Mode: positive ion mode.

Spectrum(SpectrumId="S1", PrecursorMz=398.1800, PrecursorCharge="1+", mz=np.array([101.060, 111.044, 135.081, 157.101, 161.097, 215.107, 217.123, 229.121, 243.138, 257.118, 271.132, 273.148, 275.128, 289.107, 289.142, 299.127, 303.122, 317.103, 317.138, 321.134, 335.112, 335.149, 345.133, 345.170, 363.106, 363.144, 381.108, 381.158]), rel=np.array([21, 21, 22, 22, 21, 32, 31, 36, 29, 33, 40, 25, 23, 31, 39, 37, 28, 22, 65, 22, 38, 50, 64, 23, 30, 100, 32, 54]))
Likely formula C19H24O8 ([M+NH4]+, ion C19H28NO8+). Confidence 0.99. tR 4.7 min.
Fragment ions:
- 101.060: C5H9O2+
- 111.044: C6H7O2+
- 135.081: C9H11O+
- 157.101: C12H13+
- 161.097: C11H13O+
- 215.107: C14H15O2+
- 217.123: C14H17O2+
- 229.121: C15H17O2+
- 243.138: C16H19O2+
- 257.118: C16H17O3+
- 271.132: C17H19O3+
- 273.148: C17H21O3+
- 275.128: C16H19O4+
- 289.107: C16H17O5+
- 289.142: C17H21O4+
- 299.127: C18H19O4+
- 303.122: C17H19O5+
- 317.103: C17H17O6+
- 317.138: C18H21O5+
- 321.134: C17H21O6+
- 335.112: C17H19O7+
- 335.149: C18H23O6+
- 345.133: C19H21O6+
- 363.144: C19H23O7+

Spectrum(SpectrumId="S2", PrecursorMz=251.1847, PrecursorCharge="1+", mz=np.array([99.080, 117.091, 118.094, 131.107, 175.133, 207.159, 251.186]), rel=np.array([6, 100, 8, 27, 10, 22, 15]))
Likely formula C12H26O5 ([M+H]+, ion C12H27O5+). Class: Organooxygen compounds. Confidence 0.95. tR 4.6 min.
Chance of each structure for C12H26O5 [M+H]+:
- CC(O)COCC(C)OC(C)COCC(C)O, p=0.29
- Tetrapropylene glycol, CC(O)COC(C)COC(C)COC(C)CO, p=0.18
- CC(O)COC(C)COCC(C)OCC(C)O, p=0.17
- 1-[2-[2-(2-hydroxypropoxy)propoxy]propoxy]propan-2-ol, CC(O)COCC(C)OCC(C)OCC(C)O, p=0.09
- 3-[3-[3-(3-hydroxypropoxy)propoxy]propoxy]propan-1-ol, OCCCOCCCOCCCOCCCO, p=0.09
- none of these, p=0.18
Fragment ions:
- 99.080: C6H11O+
- 117.091: C6H13O2+
- 131.107: C7H15O2+
- 175.133: C9H19O3+
- 207.159: C10H23O4+
- 251.186: C12H27O5+ (precursor)

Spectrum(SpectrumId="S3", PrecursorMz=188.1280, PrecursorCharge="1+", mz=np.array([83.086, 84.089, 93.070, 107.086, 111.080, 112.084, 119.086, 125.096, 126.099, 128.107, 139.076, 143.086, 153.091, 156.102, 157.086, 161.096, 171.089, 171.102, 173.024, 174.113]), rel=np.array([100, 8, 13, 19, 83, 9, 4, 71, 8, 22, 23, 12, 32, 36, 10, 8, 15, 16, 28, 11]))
The ion is C9H18NO3+. Confidence 1.00. tR 4.3 min.
Fragment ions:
- 83.086: C6H11+
- 93.070: C7H9+
- 107.086: C8H11+
- 111.080: C7H11O+
- 125.096: C8H13O+
- 128.107: C7H14NO+
- 139.076: C8H11O2+
- 153.091: C9H13O2+
- 156.102: C8H14NO2+
- 157.086: C8H13O3+
- 171.102: C9H15O3+
- 174.113: C8H16NO3+

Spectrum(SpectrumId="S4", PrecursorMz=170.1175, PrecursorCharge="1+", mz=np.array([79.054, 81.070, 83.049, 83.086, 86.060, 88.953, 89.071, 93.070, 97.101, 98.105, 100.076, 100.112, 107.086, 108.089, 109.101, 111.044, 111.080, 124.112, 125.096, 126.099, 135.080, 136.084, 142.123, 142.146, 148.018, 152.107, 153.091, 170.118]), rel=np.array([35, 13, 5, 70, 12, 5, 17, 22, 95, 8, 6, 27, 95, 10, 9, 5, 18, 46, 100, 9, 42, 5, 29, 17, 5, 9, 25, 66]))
The ion is C9H16NO2+. Confidence 1.00. tR 4.1 min.
Fragment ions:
- 79.054: C6H7+
- 81.070: C6H9+
- 83.049: C5H7O+
- 83.086: C6H11+
- 86.060: C4H8NO+
- 93.070: C7H9+
- 97.101: C7H13+
- 100.076: C5H10NO+
- 100.112: C6H14N+
- 107.086: C8H11+
- 109.101: C8H13+
- 111.044: C6H7O2+
- 111.080: C7H11O+
- 124.112: C8H14N+
- 125.096: C8H13O+
- 135.080: C9H11O+
- 142.123: C8H16NO+
- 152.107: C9H14NO+
- 153.091: C9H13O2+
- 170.118: C9H16NO2+ (precursor)

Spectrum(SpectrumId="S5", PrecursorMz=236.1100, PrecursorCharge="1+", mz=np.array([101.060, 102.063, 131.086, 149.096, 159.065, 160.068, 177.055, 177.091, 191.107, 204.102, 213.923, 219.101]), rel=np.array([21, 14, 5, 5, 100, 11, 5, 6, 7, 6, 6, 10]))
No annotation. tR 5.0 min.

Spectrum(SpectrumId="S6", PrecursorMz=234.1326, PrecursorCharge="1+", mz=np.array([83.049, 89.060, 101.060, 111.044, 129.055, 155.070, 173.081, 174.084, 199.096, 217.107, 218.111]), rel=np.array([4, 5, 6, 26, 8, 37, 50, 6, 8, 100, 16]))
The ion is C10H20NO5+. Confidence 1.00. tR 4.6 min.
Fragment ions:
- 83.049: C5H7O+
- 89.060: C4H9O2+
- 101.060: C5H9O2+
- 111.044: C6H7O2+
- 129.055: C6H9O3+
- 155.070: C8H11O3+
- 173.081: C8H13O4+
- 199.096: C10H15O4+
- 217.107: C10H17O5+

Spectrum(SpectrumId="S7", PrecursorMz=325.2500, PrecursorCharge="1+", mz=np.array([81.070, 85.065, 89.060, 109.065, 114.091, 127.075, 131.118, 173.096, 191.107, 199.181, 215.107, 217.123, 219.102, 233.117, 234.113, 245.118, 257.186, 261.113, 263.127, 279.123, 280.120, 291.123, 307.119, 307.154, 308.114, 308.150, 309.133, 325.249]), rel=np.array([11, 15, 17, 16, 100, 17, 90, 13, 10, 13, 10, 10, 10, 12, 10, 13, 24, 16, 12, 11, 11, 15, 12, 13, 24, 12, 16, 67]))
The ion is C18H33N2O3+. Confidence 1.00. tR 4.3 min.
Fragment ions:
- 81.070: C6H9+
- 85.065: C5H9O+
- 109.065: C7H9O+
- 114.091: C6H12NO+
- 127.075: C7H11O2+
- 131.118: C6H15N2O+
- 173.096: C12H13O+
- 199.181: C11H23N2O+
- 257.186: C13H25N2O3+
- 325.249: C18H33N2O3+ (precursor)

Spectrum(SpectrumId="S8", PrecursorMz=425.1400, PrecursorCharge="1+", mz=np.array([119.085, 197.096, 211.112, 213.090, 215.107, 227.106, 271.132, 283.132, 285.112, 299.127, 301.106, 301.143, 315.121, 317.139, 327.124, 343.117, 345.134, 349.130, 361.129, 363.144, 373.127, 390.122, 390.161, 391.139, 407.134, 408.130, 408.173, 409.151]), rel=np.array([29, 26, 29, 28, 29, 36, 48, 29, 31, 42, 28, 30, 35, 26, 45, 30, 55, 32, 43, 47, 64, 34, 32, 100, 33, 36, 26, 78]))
No confident match or formula. tR 4.2 min.

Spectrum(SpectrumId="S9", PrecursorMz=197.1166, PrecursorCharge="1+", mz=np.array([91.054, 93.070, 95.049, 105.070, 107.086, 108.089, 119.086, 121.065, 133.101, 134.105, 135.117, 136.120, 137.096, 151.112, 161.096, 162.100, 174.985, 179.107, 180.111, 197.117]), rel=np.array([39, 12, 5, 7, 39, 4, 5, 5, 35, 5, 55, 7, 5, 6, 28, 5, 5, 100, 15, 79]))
C11H16O3, seen as [M+H]+. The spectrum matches Loliolide, CC1(C)CC(O)CC2(C)OC(=O)C=C12 (MSI level 2). tR 4.6 min.
Fragment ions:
- 91.054: C7H7+
- 93.070: C7H9+
- 95.049: C6H7O+
- 105.070: C8H9+
- 107.086: C8H11+
- 119.086: C9H11+
- 121.065: C8H9O+
- 133.101: C10H13+
- 135.117: C10H15+
- 137.096: C9H13O+
- 151.112: C10H15O+
- 161.096: C11H13O+
- 179.107: C11H15O2+
- 197.117: C11H17O3+ (precursor)

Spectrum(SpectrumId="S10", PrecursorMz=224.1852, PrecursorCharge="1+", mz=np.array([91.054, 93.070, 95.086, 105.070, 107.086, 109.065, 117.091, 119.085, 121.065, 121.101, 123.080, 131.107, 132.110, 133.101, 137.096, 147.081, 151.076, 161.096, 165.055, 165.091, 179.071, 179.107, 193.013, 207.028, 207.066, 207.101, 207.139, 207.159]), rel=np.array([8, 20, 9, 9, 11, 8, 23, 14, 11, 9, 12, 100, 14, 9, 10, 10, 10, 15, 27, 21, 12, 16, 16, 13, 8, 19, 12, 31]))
Likely formula C10H22O4 ([M+NH4]+, ion C10H26NO4+). Class: Organooxygen compounds. Confidence 0.98. tR 4.5 min.
Fragment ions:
- 91.054: C7H7+
- 93.070: C7H9+
- 95.086: C7H11+
- 105.070: C8H9+
- 107.086: C8H11+
- 109.065: C7H9O+
- 117.091: C6H13O2+
- 119.085: C9H11+
- 121.101: C9H13+
- 123.080: C8H11O+
- 131.107: C7H15O2+
- 207.159: C10H23O4+

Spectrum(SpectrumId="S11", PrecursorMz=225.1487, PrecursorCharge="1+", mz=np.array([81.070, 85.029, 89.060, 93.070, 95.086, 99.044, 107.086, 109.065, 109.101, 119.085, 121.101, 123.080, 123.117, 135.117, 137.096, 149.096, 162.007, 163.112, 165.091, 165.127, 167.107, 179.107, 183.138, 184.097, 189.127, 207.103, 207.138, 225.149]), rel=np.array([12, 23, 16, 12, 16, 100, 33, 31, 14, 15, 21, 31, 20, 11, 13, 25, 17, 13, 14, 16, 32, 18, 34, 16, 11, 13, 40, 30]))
The ion is C13H21O3+. Confidence 1.00. tR 5.2 min.
Fragment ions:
- 81.070: C6H9+
- 85.029: C4H5O2+
- 93.070: C7H9+
- 95.086: C7H11+
- 99.044: C5H7O2+
- 107.086: C8H11+
- 109.065: C7H9O+
- 109.101: C8H13+
- 119.085: C9H11+
- 121.101: C9H13+
- 123.080: C8H11O+
- 123.117: C9H15+
- 135.117: C10H15+
- 137.096: C9H13O+
- 149.096: C10H13O+
- 163.112: C11H15O+
- 165.091: C10H13O2+
- 165.127: C11H17O+
- 167.107: C10H15O2+
- 179.107: C11H15O2+
- 183.138: C11H19O2+
- 189.127: C13H17O+
- 207.138: C13H19O2+
- 225.149: C13H21O3+ (precursor)

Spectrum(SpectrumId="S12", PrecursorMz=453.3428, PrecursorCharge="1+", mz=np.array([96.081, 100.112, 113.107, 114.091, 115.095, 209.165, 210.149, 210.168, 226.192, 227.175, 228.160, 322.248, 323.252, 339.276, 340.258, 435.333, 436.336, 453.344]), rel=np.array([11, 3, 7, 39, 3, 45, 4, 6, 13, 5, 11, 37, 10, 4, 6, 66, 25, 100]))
The ion is C24H45N4O4+. Confidence 0.98. tR 4.4 min.
Fragment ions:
- 96.081: C6H10N+
- 100.112: C6H14N+
- 113.107: C6H13N2+
- 114.091: C6H12NO+
- 209.165: C12H21N2O+
- 210.149: C12H20NO2+
- 226.192: C12H24N3O+
- 227.175: C12H23N2O2+
- 228.160: C12H22NO3+
- 322.248: C18H32N3O2+
- 339.276: C18H35N4O2+
- 340.258: C18H34N3O3+
- 435.333: C24H43N4O3+
- 453.344: C24H45N4O4+ (precursor)

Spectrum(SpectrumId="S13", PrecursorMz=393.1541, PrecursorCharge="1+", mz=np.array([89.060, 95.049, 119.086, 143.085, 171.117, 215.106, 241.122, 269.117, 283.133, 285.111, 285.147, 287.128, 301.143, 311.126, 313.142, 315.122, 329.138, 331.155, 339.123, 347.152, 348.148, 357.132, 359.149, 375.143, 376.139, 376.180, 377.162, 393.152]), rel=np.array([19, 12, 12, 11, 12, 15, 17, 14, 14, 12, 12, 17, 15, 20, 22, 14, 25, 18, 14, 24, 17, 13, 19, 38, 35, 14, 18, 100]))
The ion is C20H25O8+. Confidence 0.91. tR 4.8 min.
Chance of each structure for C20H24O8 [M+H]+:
- CC1=CC(=O)C(O)C2(C)C3C4(O)OCC35C(=CC(=O)OC5CC12O)C(C)C4O, p=0.14
- CC1=CC(=O)C(O)C2(C)C1C(O)C1OC(=O)CC3C(C)C4(O)C(=O)OCC31C42, p=0.03
- none of these, p=0.83
Fragment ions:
- 89.060: C4H9O2+
- 95.049: C6H7O+
- 119.086: C9H11+
- 143.085: C11H11+
- 171.117: C13H15+
- 215.106: C14H15O2+
- 241.122: C16H17O2+
- 269.117: C17H17O3+
- 283.133: C18H19O3+
- 285.111: C17H17O4+
- 285.147: C18H21O3+
- 287.128: C17H19O4+
- 301.143: C18H21O4+
- 311.126: C19H19O4+
- 313.142: C19H21O4+
- 315.122: C18H19O5+
- 329.138: C19H21O5+
- 331.155: C19H23O5+
- 339.123: C20H19O5+
- 357.132: C20H21O6+
- 375.143: C20H23O7+
- 393.152: C20H25O8+ (precursor)

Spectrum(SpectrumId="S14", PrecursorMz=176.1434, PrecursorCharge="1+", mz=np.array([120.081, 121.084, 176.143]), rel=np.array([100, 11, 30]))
The ion is C12H18N+. Confidence 1.00. tR 5.0 min.
Fragment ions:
- 120.081: C8H10N+
- 176.143: C12H18N+ (precursor)

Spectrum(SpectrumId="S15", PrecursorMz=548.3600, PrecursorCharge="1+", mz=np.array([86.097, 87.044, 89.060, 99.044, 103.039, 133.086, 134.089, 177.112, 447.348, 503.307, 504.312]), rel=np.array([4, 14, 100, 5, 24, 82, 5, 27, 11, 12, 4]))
Likely formula C24H50O12 ([M+NH4]+, ion C24H54NO12+). Class: Organooxygen compounds. Confidence 0.93. tR 4.3 min.
Fragment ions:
- 87.044: C4H7O2+
- 89.060: C4H9O2+
- 99.044: C5H7O2+
- 103.039: C4H7O3+
- 133.086: C6H13O3+
- 177.112: C8H17O4+
- 503.307: C22H47O12+

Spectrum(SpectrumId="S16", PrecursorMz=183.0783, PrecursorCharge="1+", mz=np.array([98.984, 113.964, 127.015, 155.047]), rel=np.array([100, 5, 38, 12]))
Triethyl phosphate, CCOP(=O)(OCC)OCC; C6H15O4P, [M+H]+. No standard was run. Confidence 0.98. tR 5.3 min.
Chance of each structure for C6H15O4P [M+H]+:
- Triethyl phosphate, CCOP(=O)(OCC)OCC, p=0.98
- none of these, p=0.02
Fragment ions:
- 98.984: H4O4P+
- 127.015: C2H8O4P+
- 155.047: C4H12O4P+

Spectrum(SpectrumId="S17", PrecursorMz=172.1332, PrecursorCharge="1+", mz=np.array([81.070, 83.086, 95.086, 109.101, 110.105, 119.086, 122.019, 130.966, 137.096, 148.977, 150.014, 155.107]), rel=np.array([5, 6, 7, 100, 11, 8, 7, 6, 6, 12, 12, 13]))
Likely formula C9H14O2 ([M+NH4]+, ion C9H18NO2+). Confidence 0.95. tR 4.3 min.
Fragment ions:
- 81.070: C6H9+
- 83.086: C6H11+
- 95.086: C7H11+
- 109.101: C8H13+
- 119.086: C9H11+
- 137.096: C9H13O+
- 155.107: C9H15O2+

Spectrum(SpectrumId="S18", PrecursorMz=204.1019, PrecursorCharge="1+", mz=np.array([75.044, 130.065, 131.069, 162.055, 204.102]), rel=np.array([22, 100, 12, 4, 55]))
The ion is C12H14NO2+. Confidence 0.99. tR 4.3 min.
Fragment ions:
- 75.044: C3H7O2+
- 130.065: C9H8N+
- 162.055: C9H8NO2+
- 204.102: C12H14NO2+ (precursor)

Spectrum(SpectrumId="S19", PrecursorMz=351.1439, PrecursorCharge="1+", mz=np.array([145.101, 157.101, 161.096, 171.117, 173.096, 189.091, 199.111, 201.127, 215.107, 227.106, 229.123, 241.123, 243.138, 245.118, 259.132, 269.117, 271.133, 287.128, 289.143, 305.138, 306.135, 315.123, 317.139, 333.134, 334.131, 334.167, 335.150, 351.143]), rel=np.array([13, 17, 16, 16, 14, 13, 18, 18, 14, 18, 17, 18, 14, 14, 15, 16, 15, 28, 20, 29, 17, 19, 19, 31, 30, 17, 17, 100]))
Likely formula C18H22O7 ([M+H]+, ion C18H23O7+). Confidence 0.92. tR 4.8 min.
Chance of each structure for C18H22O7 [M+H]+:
- CCc1oc(=O)cc2c1CC1OC(=O)C3(C)C(O)C(O)C(O)C2(C)C13, p=0.15
- CC1C(=O)OC2CC34C5CC(C(C)(C)C)C3C(=O)OC4(C(=O)O5)C21O, p=0.05
- none of these, p=0.80
Fragment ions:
- 145.101: C11H13+
- 157.101: C12H13+
- 161.096: C11H13O+
- 171.117: C13H15+
- 173.096: C12H13O+
- 189.091: C12H13O2+
- 199.111: C14H15O+
- 201.127: C14H17O+
- 215.107: C14H15O2+
- 227.106: C15H15O2+
- 229.123: C15H17O2+
- 241.123: C16H17O2+
- 243.138: C16H19O2+
- 245.118: C15H17O3+
- 259.132: C16H19O3+
- 269.117: C17H17O3+
- 271.133: C17H19O3+
- 287.128: C17H19O4+
- 289.143: C17H21O4+
- 305.138: C17H21O5+
- 315.123: C18H19O5+
- 333.134: C18H21O6+
- 351.143: C18H23O7+ (precursor)

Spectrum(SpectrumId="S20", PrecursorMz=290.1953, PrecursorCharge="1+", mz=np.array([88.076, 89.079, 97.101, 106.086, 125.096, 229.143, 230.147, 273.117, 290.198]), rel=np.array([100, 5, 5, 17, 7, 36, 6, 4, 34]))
Likely formula C14H27NO5 ([M+H]+, ion C14H28NO5+). Confidence 0.98. tR 5.2 min.
Fragment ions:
- 88.076: C4H10NO+
- 97.101: C7H13+
- 106.086: C4H12NO2+
- 125.096: C8H13O+
- 229.143: C12H21O4+
- 290.198: C14H28NO5+ (precursor)

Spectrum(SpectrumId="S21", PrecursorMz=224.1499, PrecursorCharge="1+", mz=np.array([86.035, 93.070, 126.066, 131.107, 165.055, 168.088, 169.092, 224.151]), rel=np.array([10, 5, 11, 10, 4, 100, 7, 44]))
Likely formula C10H17N5O ([M+H]+, ion C10H18N5O+). Class: Triazines. Confidence 0.94. tR 4.4 min.
Chance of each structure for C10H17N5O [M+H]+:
- CC(C)(C)Nc1nc(NC2CC2)nc(=O)[nH]1, p=0.49
- C=CCOc1nc(N)nc(NC(C)(C)C)n1 (in silico), p=0.04
- none of these, p=0.47
Fragment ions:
- 93.070: C7H9+
- 126.066: C5H8N3O+
- 168.088: C6H10N5O+
- 224.151: C10H18N5O+ (precursor)

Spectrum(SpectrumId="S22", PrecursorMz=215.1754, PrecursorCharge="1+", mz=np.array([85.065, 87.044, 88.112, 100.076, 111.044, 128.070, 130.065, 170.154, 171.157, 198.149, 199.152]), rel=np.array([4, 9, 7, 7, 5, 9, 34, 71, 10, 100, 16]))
Likely formula C11H22N2O2 ([M+H]+, ion C11H23N2O2+). Class: Fatty Acyls. Confidence 0.95. tR 4.8 min.
Chance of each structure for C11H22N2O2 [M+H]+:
- N'-pentylhexanediamide, CCCCCNC(=O)CCCCC(N)=O, p=0.52
- N'-(3-methylbutyl)hexanediamide, CC(C)CCNC(=O)CCCCC(N)=O, p=0.09
- none of these, p=0.39
Fragment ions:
- 85.065: C5H9O+
- 87.044: C4H7O2+
- 88.112: C5H14N+
- 100.076: C5H10NO+
- 111.044: C6H7O2+
- 128.070: C6H10NO2+
- 170.154: C10H20NO+
- 198.149: C11H20NO2+

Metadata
Source given for the study: environmental samples
MS platform: Q Exactive
Preparation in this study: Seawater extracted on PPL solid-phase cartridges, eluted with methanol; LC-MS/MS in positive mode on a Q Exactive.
Material: seawater dissolved organic matter
Extract: PPL solid-phase extraction
Method: positive mode
Study: Marine DOM Hawaii K-Bay Survey
Accession: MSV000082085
